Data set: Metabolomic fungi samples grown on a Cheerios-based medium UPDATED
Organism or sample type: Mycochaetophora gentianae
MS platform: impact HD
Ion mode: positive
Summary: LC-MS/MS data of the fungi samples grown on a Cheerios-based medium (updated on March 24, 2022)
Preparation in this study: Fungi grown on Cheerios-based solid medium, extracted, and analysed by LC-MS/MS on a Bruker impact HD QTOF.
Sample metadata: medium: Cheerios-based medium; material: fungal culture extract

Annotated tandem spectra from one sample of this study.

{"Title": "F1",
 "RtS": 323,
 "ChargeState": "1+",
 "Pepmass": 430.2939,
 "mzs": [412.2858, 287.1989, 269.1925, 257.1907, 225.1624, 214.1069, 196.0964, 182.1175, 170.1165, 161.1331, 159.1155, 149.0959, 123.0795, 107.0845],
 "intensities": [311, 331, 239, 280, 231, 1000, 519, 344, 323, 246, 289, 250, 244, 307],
 "label": ["", "C19H27O2+", "", "", "C17H21+", "C10H16NO4+", "C10H14NO3+", "C10H16NO2+", "C9H16NO2+", "", "C12H15+", "C10H13O+", "", "C8H11+"]}
Assignment: Ion formula C26H40NO4+; adduct and structure open. Estimated probability 0.94.

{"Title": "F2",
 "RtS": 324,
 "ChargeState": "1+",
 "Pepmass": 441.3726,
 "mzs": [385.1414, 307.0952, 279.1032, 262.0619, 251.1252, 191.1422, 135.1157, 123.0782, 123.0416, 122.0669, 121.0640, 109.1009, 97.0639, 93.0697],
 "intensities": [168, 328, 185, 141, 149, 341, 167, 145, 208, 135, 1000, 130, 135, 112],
 "label": ["", "", "", "", "", "C13H19O+", "C10H15+", "", "", "", "C8H9O+", "C8H13+", "C6H9O+", "C7H9+"]}
Assignment: Ion formula C30H49O2+; adduct and structure open. Estimated probability 0.94.

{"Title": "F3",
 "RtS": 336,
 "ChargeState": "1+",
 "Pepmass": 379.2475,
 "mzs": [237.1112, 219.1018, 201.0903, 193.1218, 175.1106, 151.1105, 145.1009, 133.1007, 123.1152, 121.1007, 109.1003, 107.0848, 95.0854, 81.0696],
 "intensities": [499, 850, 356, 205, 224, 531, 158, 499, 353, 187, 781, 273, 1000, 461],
 "label": ["C13H17O4+", "C13H15O3+", "C13H13O2+", "C12H17O2+", "C12H15O+", "C10H15O+", "C11H13+", "C10H13+", "", "C9H13+", "C8H13+", "C8H11+", "C7H11+", "C6H9+"]}
Assignment: Ion formula C22H35O5+; adduct and structure open. Estimated probability 1.00.
